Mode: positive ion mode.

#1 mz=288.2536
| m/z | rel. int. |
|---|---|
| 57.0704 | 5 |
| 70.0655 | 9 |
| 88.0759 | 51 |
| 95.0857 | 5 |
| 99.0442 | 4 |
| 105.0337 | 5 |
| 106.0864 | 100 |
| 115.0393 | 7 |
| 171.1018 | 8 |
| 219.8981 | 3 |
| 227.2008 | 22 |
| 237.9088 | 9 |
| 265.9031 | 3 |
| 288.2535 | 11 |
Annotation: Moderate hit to Lauryl diethanolamide, CCCCCCCCCCCC(=O)N(CCO)CCO; C16H33NO3 as [M+H]+. The formula is firmer than the structure. Branching and double-bond position are not determined by this spectrum. Belongs to Lipids and lipid-like molecules / Fatty Acyls. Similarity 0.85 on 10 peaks. RT 4.6 min.
Fragment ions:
  m/z 57.0704 C4H9+
  m/z 70.0655 C4H8N+
  m/z 88.0759 C4H10NO+
  m/z 95.0857 C7H11+
  m/z 106.0864 C4H12NO2+
  m/z 227.2008 C14H27O2+ (loss of C2H7NO)
  m/z 288.2535 C16H34NO3+ precursor

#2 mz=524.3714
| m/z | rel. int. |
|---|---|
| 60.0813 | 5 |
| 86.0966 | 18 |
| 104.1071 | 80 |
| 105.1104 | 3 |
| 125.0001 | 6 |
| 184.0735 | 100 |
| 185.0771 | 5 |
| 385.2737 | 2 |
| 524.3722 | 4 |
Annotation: Lipid: LPC 18:0 (C26H54NO7P, [M+H]+). RT 4.9 min.
Fragment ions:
  m/z 60.0813 C3H10N+
  m/z 86.0966 C5H12N+
  m/z 104.1071 C5H14NO+
  m/z 125.0001 C2H6O4P+
  m/z 184.0735 C5H15NO4P+
  m/z 524.3722 C26H55NO7P+ precursor

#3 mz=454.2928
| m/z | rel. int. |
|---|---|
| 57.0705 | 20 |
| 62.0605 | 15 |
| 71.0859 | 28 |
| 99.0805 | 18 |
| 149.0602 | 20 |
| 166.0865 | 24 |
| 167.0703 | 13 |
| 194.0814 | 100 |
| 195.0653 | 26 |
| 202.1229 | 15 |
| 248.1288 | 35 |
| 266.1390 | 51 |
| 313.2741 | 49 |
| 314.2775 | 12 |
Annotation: Level 3: LPE 16:0 | C21H44NO7P | [M+H]+. RT 5.1 min.
Fragment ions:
  m/z 57.0705 C4H9+
  m/z 62.0605 C2H8NO+
  m/z 71.0859 C5H11+
  m/z 99.0805 C6H11O+
  m/z 149.0602 C9H9O2+
  m/z 166.0865 C9H12NO2+
  m/z 167.0703 C9H11O3+
  m/z 194.0814 C10H12NO3+
  m/z 195.0653 C10H11O4+
  m/z 202.1229 C13H16NO+
  m/z 248.1288 C14H18NO3+
  m/z 313.2741 C19H37O3+

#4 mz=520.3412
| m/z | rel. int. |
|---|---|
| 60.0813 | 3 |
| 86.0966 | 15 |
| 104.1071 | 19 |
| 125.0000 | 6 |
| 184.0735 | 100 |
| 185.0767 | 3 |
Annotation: LPC 18:2, C26H50NO7P, [M+H]+; lysophosphatidylcholine by its class-specific fragments. RT 4.6 min.
Fragment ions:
  m/z 86.0966 C5H12N+
  m/z 104.1071 C5H14NO+
  m/z 125.0000 C2H6O4P+
  m/z 184.0735 C5H15NO4P+

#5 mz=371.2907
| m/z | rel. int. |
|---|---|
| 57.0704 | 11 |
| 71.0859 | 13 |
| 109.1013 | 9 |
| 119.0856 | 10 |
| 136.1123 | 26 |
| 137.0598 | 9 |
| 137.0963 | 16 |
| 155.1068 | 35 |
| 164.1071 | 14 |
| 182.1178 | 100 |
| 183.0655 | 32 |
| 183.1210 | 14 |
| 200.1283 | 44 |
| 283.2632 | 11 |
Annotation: The ion is C20H39N2O4+. Class: Fatty Acyls. RT 5.3 min.
Fragment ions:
  m/z 57.0704 C4H9+
  m/z 71.0859 C5H11+
  m/z 109.1013 C8H13+
  m/z 119.0856 C9H11+
  m/z 136.1123 C9H14N+
  m/z 137.0598 C8H9O2+
  m/z 137.0963 C9H13O+
  m/z 155.1068 C9H15O2+
  m/z 164.1071 C10H14NO+
  m/z 182.1178 C10H16NO2+
  m/z 183.0655 C9H11O4+
  m/z 200.1283 C10H18NO3+
  m/z 283.2632 C18H35O2+ (loss of C2H4N2O2)

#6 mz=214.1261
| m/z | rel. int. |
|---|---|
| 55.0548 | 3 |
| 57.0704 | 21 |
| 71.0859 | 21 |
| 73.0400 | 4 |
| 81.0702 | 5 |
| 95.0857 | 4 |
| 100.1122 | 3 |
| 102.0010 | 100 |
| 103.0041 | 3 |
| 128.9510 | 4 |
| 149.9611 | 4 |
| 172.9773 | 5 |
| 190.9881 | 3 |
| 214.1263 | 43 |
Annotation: C11H19NOS, seen as [M+H]+; assigned to Octhilinone, CCCCCCCCn1sccc1=O. RT 4.4 min.
Chance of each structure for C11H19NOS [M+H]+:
  Octhilinone, CCCCCCCCn1sccc1=O 0.92
  none of these 0.08
Fragment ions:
  m/z 57.0704 C4H9+ from *CCCC
  m/z 71.0859 C5H11+ from *CCCCC
  m/z 81.0702 C6H9+
  m/z 102.0010 C3H4NOS+
  m/z 214.1263 C11H20NOS+ precursor

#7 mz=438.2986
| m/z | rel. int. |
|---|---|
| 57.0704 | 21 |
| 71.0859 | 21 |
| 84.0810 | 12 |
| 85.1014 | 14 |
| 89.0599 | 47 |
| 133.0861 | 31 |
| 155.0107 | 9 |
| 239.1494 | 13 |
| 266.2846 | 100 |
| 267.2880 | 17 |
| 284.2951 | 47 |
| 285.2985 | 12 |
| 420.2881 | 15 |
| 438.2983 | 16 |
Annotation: C21H44NO6P, [M+H]+: LPE O-16:1 or an isomer (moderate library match). (ether lysophosphatidylethanolamine). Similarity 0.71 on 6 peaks. RT 5.2 min.
Fragment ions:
  m/z 85.1014 C6H13+
  m/z 266.2846 C18H36N+
  m/z 284.2951 C18H38NO+
  m/z 438.2983 C21H45NO6P+ precursor

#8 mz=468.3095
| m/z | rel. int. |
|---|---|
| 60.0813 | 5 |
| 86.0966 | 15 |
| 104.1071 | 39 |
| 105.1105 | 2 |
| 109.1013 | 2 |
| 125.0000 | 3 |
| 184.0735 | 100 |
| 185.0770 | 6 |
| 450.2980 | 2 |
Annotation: Level 3: LPC 14:0 | C22H46NO7P | [M+H]+. RT 4.0 min.
Fragment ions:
  m/z 60.0813 C3H10N+
  m/z 86.0966 C5H12N+
  m/z 104.1071 C5H14NO+
  m/z 184.0735 C5H15NO4P+

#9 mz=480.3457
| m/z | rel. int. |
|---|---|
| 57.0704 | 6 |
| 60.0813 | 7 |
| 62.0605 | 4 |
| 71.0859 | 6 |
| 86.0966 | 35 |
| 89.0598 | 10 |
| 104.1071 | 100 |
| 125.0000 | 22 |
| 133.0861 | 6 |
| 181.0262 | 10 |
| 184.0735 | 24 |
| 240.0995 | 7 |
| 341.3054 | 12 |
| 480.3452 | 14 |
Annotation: The ion is C24H51NO6P+. Class: Glycerophospholipids. RT 5.2 min.
Fragment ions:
  m/z 57.0704 C4H9+
  m/z 60.0813 C3H10N+
  m/z 71.0859 C5H11+
  m/z 86.0966 C5H12N+
  m/z 104.1071 C5H14NO+
  m/z 125.0000 C2H6O4P+
  m/z 181.0262 C5H10O5P+
  m/z 184.0735 C5H15NO4P+
  m/z 240.0995 C8H19NO5P+
  m/z 341.3054 C21H41O3+
  m/z 480.3452 C24H51NO6P+ precursor

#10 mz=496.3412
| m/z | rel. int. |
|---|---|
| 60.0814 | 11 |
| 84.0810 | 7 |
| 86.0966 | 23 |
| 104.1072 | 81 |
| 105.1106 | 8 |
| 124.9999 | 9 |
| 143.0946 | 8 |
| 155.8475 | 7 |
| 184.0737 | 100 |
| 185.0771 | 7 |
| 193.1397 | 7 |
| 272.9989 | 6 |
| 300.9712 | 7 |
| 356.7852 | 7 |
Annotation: Level 3: LPC 16:0 | C24H50NO7P | [M+H]+. RT 3.9 min.
Fragment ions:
  m/z 60.0814 C3H10N+
  m/z 84.0810 C5H10N+
  m/z 86.0966 C5H12N+
  m/z 104.1072 C5H14NO+
  m/z 124.9999 C2H6O4P+
  m/z 184.0737 C5H15NO4P+

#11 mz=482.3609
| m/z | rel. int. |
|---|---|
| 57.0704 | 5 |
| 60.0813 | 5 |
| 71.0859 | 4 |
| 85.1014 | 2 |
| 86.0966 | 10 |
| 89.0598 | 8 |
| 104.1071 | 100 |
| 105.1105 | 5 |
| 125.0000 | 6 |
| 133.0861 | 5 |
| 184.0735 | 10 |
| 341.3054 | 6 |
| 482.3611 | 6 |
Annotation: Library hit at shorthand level: LPC O-16:0 | C24H52NO6P | [M+H]+. Compound class: ether lysophosphatidylcholine. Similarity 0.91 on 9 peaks. RT 5.2 min.
Fragment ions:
  m/z 57.0704 C4H9+
  m/z 60.0813 C3H10N+
  m/z 71.0859 C5H11+
  m/z 85.1014 C6H13+
  m/z 86.0966 C5H12N+
  m/z 104.1071 C5H14NO+
  m/z 125.0000 C2H6O4P+
  m/z 184.0735 C5H15NO4P+
  m/z 482.3611 C24H53NO6P+ precursor

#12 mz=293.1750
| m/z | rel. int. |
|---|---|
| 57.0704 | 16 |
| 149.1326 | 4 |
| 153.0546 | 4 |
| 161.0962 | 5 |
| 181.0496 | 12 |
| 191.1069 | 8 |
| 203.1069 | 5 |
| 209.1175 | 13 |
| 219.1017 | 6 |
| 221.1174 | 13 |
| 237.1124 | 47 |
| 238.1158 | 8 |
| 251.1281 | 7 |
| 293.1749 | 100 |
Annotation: The ion is C17H25O4+. RT 5.2 min.
Fragment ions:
  m/z 57.0704 C4H9+
  m/z 149.1326 C11H17+
  m/z 153.0546 C8H9O3+
  m/z 161.0962 C11H13O+
  m/z 181.0496 C9H9O4+
  m/z 191.1069 C12H15O2+
  m/z 203.1069 C13H15O2+ (loss of C4H10O2)
  m/z 209.1175 C12H17O3+ (loss of C5H8O)
  m/z 219.1017 C13H15O3+ (loss of C4H10O)
  m/z 221.1174 C13H17O3+ (loss of C4H8O)
  m/z 237.1124 C13H17O4+ (loss of C4H8)
  m/z 251.1281 C14H19O4+ (loss of C3H6)
  m/z 293.1749 C17H25O4+ precursor

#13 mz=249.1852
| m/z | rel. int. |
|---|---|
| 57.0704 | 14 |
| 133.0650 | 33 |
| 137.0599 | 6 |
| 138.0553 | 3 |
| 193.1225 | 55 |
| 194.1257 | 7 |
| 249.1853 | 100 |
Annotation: Likely formula C16H24O2 ([M+H]+, ion C16H25O2+). RT 5.3 min.
Chance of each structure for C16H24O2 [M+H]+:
  3',5'-Bis(tert-butyl)-4'-hydroxyacetophenone, CC(=O)c1cc(C(C)(C)C)c(O)c(C(C)(C)C)c1 0.43
  1-(3,5-dibutyl-4-hydroxyphenyl)ethanone, CCCCc1cc(C(C)=O)cc(CCCC)c1O 0.03
  none of these 0.54
Fragment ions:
  m/z 57.0704 C4H9+
  m/z 133.0650 C9H9O+
  m/z 137.0599 C8H9O2+
  m/z 193.1225 C12H17O2+ (loss of C4H8)
  m/z 249.1853 C16H25O2+ precursor

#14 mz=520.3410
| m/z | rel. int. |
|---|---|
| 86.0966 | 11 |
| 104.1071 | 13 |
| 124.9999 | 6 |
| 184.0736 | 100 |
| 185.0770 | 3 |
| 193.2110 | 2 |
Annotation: Level 3: LPC 18:2 | C26H50NO7P | [M+H]+. Double-bond position and branching are not determined. RT 4.2 min.
Fragment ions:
  m/z 86.0966 C5H12N+
  m/z 104.1071 C5H14NO+
  m/z 124.9999 C2H6O4P+
  m/z 184.0736 C5H15NO4P+

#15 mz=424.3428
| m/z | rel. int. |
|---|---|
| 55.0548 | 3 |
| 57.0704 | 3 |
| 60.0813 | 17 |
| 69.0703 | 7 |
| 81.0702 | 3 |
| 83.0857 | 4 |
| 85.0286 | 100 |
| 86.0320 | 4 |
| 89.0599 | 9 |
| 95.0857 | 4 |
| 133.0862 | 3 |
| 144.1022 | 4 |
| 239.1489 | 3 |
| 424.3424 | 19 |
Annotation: The ion is C25H46NO4+. Class: Fatty Acyls. RT 5.1 min.
Fragment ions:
  m/z 60.0813 C3H10N+
  m/z 69.0703 C5H9+
  m/z 83.0857 C6H11+
  m/z 85.0286 C4H5O2+
  m/z 144.1022 C7H14NO2+
  m/z 424.3424 C25H46NO4+ precursor

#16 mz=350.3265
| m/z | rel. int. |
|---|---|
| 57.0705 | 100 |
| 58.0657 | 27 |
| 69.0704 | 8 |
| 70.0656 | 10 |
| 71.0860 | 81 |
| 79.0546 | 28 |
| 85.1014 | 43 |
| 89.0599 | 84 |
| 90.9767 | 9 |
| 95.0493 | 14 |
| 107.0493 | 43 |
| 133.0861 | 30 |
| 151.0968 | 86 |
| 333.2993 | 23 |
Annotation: The ion is C19H44NO4+. Class: Organooxygen compounds. RT 5.1 min.
Fragment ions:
  m/z 57.0705 C4H9+
  m/z 69.0704 C5H9+
  m/z 71.0860 C5H11+
  m/z 79.0546 C6H7+
  m/z 85.1014 C6H13+
  m/z 95.0493 C6H7O+
  m/z 151.0968 C6H15O4+
  m/z 333.2993 C19H41O4+ (loss of NH3)

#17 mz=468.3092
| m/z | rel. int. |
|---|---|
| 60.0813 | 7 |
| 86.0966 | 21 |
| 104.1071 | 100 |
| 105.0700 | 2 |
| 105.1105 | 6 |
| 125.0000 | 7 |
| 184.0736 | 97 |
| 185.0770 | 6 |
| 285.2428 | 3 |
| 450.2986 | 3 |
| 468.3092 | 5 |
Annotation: Level 3: LPC 14:0 | C22H46NO7P | [M+H]+. RT 4.6 min.
Fragment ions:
  m/z 60.0813 C3H10N+
  m/z 86.0966 C5H12N+
  m/z 104.1071 C5H14NO+
  m/z 125.0000 C2H6O4P+
  m/z 184.0736 C5H15NO4P+
  m/z 468.3092 C22H47NO7P+ precursor

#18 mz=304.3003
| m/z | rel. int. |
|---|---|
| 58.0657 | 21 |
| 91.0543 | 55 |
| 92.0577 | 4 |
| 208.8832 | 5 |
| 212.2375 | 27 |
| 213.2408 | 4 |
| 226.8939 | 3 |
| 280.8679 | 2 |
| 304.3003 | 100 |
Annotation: [M]+ of C21H38N: Benzododecinium, CCCCCCCCCCCC[N+](C)(C)Cc1ccccc1, or an isomer much like it. Class: Benzene and substituted derivatives. RT 4.9 min.
Chance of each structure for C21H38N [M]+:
  Benzododecinium, CCCCCCCCCCCC[N+](C)(C)Cc1ccccc1 0.96
  none of these 0.04
Fragment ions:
  m/z 58.0657 C3H8N+
  m/z 91.0543 C7H7+
  m/z 212.2375 C14H30N+ (loss of C7H8)
  m/z 304.3003 C21H38N+ precursor

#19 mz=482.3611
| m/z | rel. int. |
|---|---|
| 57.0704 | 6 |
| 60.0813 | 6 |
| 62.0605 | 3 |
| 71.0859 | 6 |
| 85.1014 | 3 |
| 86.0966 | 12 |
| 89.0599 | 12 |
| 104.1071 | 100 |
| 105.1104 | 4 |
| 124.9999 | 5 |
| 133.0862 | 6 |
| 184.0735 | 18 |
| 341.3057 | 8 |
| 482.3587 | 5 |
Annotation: [M+H]+ of C24H52NO6P. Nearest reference: LPC O-16:0; the fit is partial. Class: ether lysophosphatidylcholine. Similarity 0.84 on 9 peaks. RT 4.8 min.
Fragment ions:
  m/z 57.0704 C4H9+
  m/z 60.0813 C3H10N+
  m/z 71.0859 C5H11+
  m/z 85.1014 C6H13+
  m/z 86.0966 C5H12N+
  m/z 104.1071 C5H14NO+
  m/z 124.9999 C2H6O4P+
  m/z 184.0735 C5H15NO4P+
  m/z 482.3587 C24H53NO6P+ precursor

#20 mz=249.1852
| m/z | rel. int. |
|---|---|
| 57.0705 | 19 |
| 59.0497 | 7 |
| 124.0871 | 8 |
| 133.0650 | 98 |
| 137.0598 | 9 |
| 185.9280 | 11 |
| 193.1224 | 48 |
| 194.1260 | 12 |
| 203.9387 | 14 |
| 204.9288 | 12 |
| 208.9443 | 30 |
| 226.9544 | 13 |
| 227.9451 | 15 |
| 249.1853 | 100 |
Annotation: Likely formula C16H24O2 ([M+H]+, ion C16H25O2+). RT 4.7 min.
Chance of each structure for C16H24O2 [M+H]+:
  3',5'-Bis(tert-butyl)-4'-hydroxyacetophenone, CC(=O)c1cc(C(C)(C)C)c(O)c(C(C)(C)C)c1 0.17
  1-(3,5-dibutyl-4-hydroxyphenyl)ethanone, CCCCc1cc(C(C)=O)cc(CCCC)c1O 0.05
  none of these 0.78
Fragment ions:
  m/z 57.0705 C4H9+
  m/z 59.0497 C3H7O+
  m/z 133.0650 C9H9O+
  m/z 137.0598 C8H9O2+
  m/z 193.1224 C12H17O2+ (loss of C4H8)
  m/z 249.1853 C16H25O2+ precursor

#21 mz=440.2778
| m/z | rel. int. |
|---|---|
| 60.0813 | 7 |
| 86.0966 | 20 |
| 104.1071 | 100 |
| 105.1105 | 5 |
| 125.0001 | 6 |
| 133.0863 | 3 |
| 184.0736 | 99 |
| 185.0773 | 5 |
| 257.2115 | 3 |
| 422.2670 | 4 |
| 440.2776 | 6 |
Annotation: Level 3: LPC 12:0 | C20H42NO7P | [M+H]+. RT 4.1 min.
Fragment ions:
  m/z 60.0813 C3H10N+
  m/z 86.0966 C5H12N+
  m/z 104.1071 C5H14NO+
  m/z 125.0001 C2H6O4P+
  m/z 184.0736 C5H15NO4P+
  m/z 440.2776 C20H43NO7P+ precursor

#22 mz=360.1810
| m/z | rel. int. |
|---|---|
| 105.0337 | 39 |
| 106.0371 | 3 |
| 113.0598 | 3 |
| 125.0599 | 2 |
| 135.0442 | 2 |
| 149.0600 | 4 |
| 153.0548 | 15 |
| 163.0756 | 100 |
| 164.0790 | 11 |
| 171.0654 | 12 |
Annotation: The ion is C20H26NO5+. Class: Benzene and substituted derivatives. RT 4.9 min.
Fragment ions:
  m/z 105.0337 C7H5O+
  m/z 153.0548 C8H9O3+
  m/z 163.0756 C10H11O2+
  m/z 171.0654 C8H11O4+

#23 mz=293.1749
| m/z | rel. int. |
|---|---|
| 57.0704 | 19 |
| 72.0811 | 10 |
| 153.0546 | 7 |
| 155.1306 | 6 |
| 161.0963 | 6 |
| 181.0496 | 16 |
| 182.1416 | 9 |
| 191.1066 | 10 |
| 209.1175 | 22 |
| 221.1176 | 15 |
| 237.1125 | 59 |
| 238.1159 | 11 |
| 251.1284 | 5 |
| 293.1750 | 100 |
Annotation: Likely formula C17H24O4 ([M+H]+, ion C17H25O4+). RT 4.7 min.
Fragment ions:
  m/z 57.0704 C4H9+
  m/z 153.0546 C8H9O3+
  m/z 161.0963 C11H13O+
  m/z 181.0496 C9H9O4+
  m/z 191.1066 C12H15O2+
  m/z 209.1175 C12H17O3+ (loss of C5H8O)
  m/z 221.1176 C13H17O3+ (loss of C4H8O)
  m/z 237.1125 C13H17O4+ (loss of C4H8)
  m/z 251.1284 C14H19O4+ (loss of C3H6)
  m/z 293.1750 C17H25O4+ precursor

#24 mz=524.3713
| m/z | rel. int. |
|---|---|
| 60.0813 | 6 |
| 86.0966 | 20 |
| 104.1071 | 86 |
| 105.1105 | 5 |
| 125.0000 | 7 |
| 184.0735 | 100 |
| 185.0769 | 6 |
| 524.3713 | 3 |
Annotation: Level 3: LPC 18:0 | C26H54NO7P | [M+H]+. RT 5.2 min.
Fragment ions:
  m/z 60.0813 C3H10N+
  m/z 86.0966 C5H12N+
  m/z 104.1071 C5H14NO+
  m/z 125.0000 C2H6O4P+
  m/z 184.0735 C5H15NO4P+
  m/z 524.3713 C26H55NO7P+ precursor

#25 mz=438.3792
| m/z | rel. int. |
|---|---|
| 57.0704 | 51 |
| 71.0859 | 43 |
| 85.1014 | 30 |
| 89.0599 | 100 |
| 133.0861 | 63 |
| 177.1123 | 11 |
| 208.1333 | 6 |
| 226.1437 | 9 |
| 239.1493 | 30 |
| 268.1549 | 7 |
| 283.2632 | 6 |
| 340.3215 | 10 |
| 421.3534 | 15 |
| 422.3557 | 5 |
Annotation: Likely formula C23H48O6 ([M+NH4]+, ion C23H52NO6+). Class: Organooxygen compounds. RT 5.3 min.
Chance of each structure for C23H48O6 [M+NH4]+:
  2-[2-[2-[2-(2-tridecoxyethoxy)ethoxy]ethoxy]ethoxy]ethanol, CCCCCCCCCCCCCOCCOCCOCCOCCOCCO 0.30
  none of these 0.70
Fragment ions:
  m/z 57.0704 C4H9+
  m/z 71.0859 C5H11+
  m/z 85.1014 C6H13+
  m/z 239.1493 C10H23O6+
  m/z 340.3215 C21H42NO2+ (loss of C2H10O4)
  m/z 421.3534 C23H49O6+ (loss of NH3)

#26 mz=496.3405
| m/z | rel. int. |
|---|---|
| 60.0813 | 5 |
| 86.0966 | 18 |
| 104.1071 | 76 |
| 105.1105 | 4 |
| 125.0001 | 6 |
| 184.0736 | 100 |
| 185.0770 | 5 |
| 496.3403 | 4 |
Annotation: lysophosphatidylcholine; LPC 16:0; C24H50NO7P; [M+H]+. Branching and the place of the chain on the backbone are not determined. RT 4.8 min.
Fragment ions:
  m/z 60.0813 C3H10N+
  m/z 86.0966 C5H12N+
  m/z 104.1071 C5H14NO+
  m/z 125.0001 C2H6O4P+
  m/z 184.0736 C5H15NO4P+
  m/z 496.3403 C24H51NO7P+ precursor

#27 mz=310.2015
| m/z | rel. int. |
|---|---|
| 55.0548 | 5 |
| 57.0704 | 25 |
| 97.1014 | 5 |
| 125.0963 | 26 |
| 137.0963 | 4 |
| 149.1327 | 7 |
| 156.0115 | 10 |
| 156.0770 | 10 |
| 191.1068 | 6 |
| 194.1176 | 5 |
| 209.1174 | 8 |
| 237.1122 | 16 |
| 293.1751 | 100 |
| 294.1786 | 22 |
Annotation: Likely formula C17H24O4 ([M+NH4]+, ion C17H28NO4+). RT 4.8 min.
Fragment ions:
  m/z 55.0548 C4H7+
  m/z 57.0704 C4H9+
  m/z 97.1014 C7H13+
  m/z 125.0963 C8H13O+
  m/z 137.0963 C9H13O+
  m/z 149.1327 C11H17+
  m/z 191.1068 C12H15O2+
  m/z 194.1176 C11H16NO2+
  m/z 209.1174 C12H17O3+
  m/z 237.1122 C13H17O4+ (loss of C4H11N)
  m/z 293.1751 C17H25O4+ (loss of NH3)

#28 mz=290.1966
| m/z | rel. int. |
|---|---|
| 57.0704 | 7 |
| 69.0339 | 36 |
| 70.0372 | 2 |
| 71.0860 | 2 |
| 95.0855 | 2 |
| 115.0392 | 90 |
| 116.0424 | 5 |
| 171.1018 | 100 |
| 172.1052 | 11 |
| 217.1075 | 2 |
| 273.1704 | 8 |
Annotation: The ion is C14H28NO5+. RT 4.9 min.
Fragment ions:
  m/z 57.0704 C4H9+
  m/z 69.0339 C4H5O+
  m/z 115.0392 C5H7O3+
  m/z 171.1018 C9H15O3+
  m/z 273.1704 C14H25O5+ (loss of NH3)

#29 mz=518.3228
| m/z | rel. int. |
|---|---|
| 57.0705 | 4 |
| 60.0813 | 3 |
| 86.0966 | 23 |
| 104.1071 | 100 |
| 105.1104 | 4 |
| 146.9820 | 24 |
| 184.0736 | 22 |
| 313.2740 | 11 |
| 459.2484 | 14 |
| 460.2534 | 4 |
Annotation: C24H50NO7P, seen as [M+Na]+: LPC 16:0. (lysophosphatidylcholine). RT 4.9 min.
Fragment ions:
  m/z 57.0705 C4H9+
  m/z 60.0813 C3H10N+
  m/z 86.0966 C5H12N+
  m/z 104.1071 C5H14NO+
  m/z 146.9820 C2H5NaO4P+
  m/z 313.2740 C19H37O3+
  m/z 459.2484 C21H41NaO7P+ (loss of C3H9N)

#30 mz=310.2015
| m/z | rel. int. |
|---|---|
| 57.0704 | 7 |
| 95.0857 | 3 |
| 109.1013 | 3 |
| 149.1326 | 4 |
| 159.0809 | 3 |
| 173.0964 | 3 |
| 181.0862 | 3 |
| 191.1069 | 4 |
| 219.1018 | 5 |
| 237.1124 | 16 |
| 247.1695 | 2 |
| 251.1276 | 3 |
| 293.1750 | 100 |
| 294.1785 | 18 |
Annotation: The ion is C17H28NO4+. May be an in-source fragment. RT 5.3 min.
Fragment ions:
  m/z 57.0704 C4H9+
  m/z 149.1326 C11H17+
  m/z 237.1124 C13H17O4+ (loss of C4H11N)
  m/z 293.1750 C17H25O4+ (loss of NH3)

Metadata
Species: Mus musculus
Mass spectrometer: Q Exactive
Method: C18 positive mode DDA Q Exactive
Title: Maternal Infant Mouse Antibiotics
